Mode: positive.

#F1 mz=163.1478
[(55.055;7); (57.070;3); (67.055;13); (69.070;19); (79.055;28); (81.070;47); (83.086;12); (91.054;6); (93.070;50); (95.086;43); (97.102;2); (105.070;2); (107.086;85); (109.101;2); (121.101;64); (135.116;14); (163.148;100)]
Ion formula C12H19+; adduct and structure open. (p = 0.99). tR 356 s.
Peaks:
163.148: precursor
135.116: C10H15+ loss of C2H4
121.101: C9H13+ loss of C3H6
107.086: C8H11+ loss of C4H8
95.086: C7H11+ loss of C5H8
93.070: C7H9+ loss of C5H10
91.054: C7H7+ loss of C5H12
83.086: C6H11+ loss of C6H8
81.070: C6H9+ loss of C6H10
79.055: C6H7+ loss of C6H12
69.070: C5H9+ loss of C7H10
67.055: C5H7+ loss of C7H12
55.055: C4H7+

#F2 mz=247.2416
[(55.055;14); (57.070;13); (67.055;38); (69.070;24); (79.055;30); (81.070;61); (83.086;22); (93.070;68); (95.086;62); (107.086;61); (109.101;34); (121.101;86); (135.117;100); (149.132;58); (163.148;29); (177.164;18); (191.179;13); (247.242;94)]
Ion formula C18H31+; adduct and structure open. (p = 1.00). tR 357 s.
Peaks:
247.242: precursor
191.179: C14H23+ loss of C4H8
177.164: C13H21+ loss of C5H10
163.148: C12H19+ loss of C6H12
149.132: C11H17+ loss of C7H14
135.117: C10H15+
121.101: C9H13+
109.101: C8H13+
107.086: C8H11+
95.086: C7H11+
93.070: C7H9+
83.086: C6H11+
81.070: C6H9+
79.055: C6H7+
69.070: C5H9+
67.055: C5H7+
57.070: C4H9+
55.055: C4H7+

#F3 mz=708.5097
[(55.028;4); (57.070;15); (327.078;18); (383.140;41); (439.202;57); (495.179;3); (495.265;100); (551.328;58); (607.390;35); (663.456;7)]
Unknown. tR 357 s.

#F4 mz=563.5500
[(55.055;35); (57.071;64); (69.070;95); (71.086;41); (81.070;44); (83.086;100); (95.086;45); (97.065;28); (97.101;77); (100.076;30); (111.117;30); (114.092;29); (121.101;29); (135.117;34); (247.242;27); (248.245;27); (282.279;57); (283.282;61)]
Ion formula C36H71N2O2+; adduct and structure open. Class: Fatty Acyls. (p = 1.00). tR 357 s.
Peaks:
282.279: C18H36NO+
247.242: C18H31+
135.117: C10H15+
121.101: C9H13+
114.092: C6H12NO+
111.117: C8H15+
100.076: C5H10NO+
97.101: C7H13+
97.065: C6H9O+
95.086: C7H11+
83.086: C6H11+
81.070: C6H9+
71.086: C5H11+
69.070: C5H9+
57.071: C4H9+
55.055: C4H7+

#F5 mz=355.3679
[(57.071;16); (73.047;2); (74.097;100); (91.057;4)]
Ion formula C22H47N2O+; adduct and structure open. Another ion of the same compound would help confirm this. (p = 0.92). tR 358 s.
Peaks:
74.097: C4H12N+
57.071: C4H9+

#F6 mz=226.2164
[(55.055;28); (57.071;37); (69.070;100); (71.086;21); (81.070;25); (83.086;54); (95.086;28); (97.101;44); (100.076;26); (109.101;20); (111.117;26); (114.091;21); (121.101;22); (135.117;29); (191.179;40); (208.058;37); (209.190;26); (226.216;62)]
Ion formula C14H28NO+; adduct and structure open. Class: Fatty Acyls. (p = 1.00). tR 358 s.
Peaks:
226.216: precursor
209.190: C14H25O+ loss of NH3
191.179: C14H23+ loss of H2O + NH3
121.101: C9H13+
114.091: C6H12NO+
111.117: C8H15+
109.101: C8H13+
100.076: C5H10NO+
97.101: C7H13+
95.086: C7H11+
83.086: C6H11+
81.070: C6H9+
71.086: C5H11+
69.070: C5H9+
57.071: C4H9+
55.055: C4H7+

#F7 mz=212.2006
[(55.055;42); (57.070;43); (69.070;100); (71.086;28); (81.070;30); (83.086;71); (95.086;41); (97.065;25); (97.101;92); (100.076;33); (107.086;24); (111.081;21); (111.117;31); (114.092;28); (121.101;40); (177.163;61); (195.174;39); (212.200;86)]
Ion formula C13H26NO+; adduct and structure open. (p = 1.00). tR 359 s.
Peaks:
212.200: precursor
195.174: C13H23O+ loss of NH3
177.163: C13H21+ loss of H2O + NH3
114.092: C6H12NO+ loss of C7H14
111.117: C8H15+
111.081: C7H11O+
107.086: C8H11+
100.076: C5H10NO+
97.101: C7H13+
97.065: C6H9O+
95.086: C7H11+
83.086: C6H11+
81.070: C6H9+
71.086: C5H11+
69.070: C5H9+
57.070: C4H9+
55.055: C4H7+

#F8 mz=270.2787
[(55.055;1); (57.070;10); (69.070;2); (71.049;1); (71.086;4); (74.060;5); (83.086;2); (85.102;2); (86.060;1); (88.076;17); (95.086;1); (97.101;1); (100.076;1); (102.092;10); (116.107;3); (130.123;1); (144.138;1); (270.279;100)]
Ion formula C17H36NO+; adduct and structure open. Class: Fatty Acyls. (p = 1.00). tR 361 s.
Peaks:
270.279: precursor
144.138: C8H18NO+
130.123: C7H16NO+
116.107: C6H14NO+
102.092: C5H12NO+
100.076: C5H10NO+
97.101: C7H13+
95.086: C7H11+
88.076: C4H10NO+
86.060: C4H8NO+
85.102: C6H13+
83.086: C6H11+
74.060: C3H8NO+
71.086: C5H11+
71.049: C4H7O+
69.070: C5H9+
57.070: C4H9+
55.055: C4H7+

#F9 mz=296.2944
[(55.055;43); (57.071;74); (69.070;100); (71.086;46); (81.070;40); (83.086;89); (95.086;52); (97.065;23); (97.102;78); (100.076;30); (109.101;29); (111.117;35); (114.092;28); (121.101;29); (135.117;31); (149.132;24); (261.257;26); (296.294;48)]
Ion formula C19H38NO+; adduct and structure open. Class: Fatty Acyls. (p = 1.00). tR 363 s.
Peaks:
296.294: precursor
261.257: C19H33+ loss of H2O + NH3
149.132: C11H17+
135.117: C10H15+
121.101: C9H13+
114.092: C6H12NO+
111.117: C8H15+
109.101: C8H13+
100.076: C5H10NO+
97.102: C7H13+
97.065: C6H9O+
95.086: C7H11+
83.086: C6H11+
81.070: C6H9+
71.086: C5H11+
69.070: C5H9+
57.071: C4H9+
55.055: C4H7+

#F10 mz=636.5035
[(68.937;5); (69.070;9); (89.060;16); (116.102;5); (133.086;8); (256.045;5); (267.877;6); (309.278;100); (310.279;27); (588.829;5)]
C34H70NO9+; most likely C34H66O9 as [M+NH4]+. No structure assigned. (p = 0.94). tR 365 s.
Ranked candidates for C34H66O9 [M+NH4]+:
CCCCCCCCC=CCCCCCCCC(=O)OCCOCCOCCOCCOCCOCCOCCOCC (in silico) 20%
something else 80%
Peaks:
309.278: C20H37O2+
69.070: C5H9+

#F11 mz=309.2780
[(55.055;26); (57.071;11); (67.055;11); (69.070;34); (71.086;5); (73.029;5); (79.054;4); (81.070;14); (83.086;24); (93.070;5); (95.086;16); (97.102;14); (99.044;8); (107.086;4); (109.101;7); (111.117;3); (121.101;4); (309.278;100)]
Ion formula C20H37O2+; adduct and structure open. (p = 1.00). tR 366 s.
Peaks:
309.278: precursor
121.101: C9H13+
111.117: C8H15+
109.101: C8H13+
107.086: C8H11+
99.044: C5H7O2+
97.102: C7H13+
95.086: C7H11+
93.070: C7H9+
83.086: C6H11+
81.070: C6H9+
79.054: C6H7+
73.029: C3H5O2+
71.086: C5H11+
69.070: C5H9+
67.055: C5H7+
57.071: C4H9+
55.055: C4H7+

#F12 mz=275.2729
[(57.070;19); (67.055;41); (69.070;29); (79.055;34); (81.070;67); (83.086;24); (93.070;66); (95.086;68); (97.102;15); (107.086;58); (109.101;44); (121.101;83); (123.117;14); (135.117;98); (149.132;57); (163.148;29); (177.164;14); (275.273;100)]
Ion formula C20H35+; adduct and structure open. (p = 1.00). tR 370 s.
Peaks:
275.273: precursor
177.164: C13H21+ loss of C7H14
163.148: C12H19+
149.132: C11H17+
135.117: C10H15+
123.117: C9H15+
121.101: C9H13+
109.101: C8H13+
107.086: C8H11+
97.102: C7H13+
95.086: C7H11+
93.070: C7H9+
83.086: C6H11+
81.070: C6H9+
79.055: C6H7+
69.070: C5H9+
67.055: C5H7+
57.070: C4H9+

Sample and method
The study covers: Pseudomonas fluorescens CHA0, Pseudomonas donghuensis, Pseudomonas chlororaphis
Mass spectrometer: Q Exactive HF
Preparation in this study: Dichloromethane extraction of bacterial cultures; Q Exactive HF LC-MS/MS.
Extract: dichloromethane
Study: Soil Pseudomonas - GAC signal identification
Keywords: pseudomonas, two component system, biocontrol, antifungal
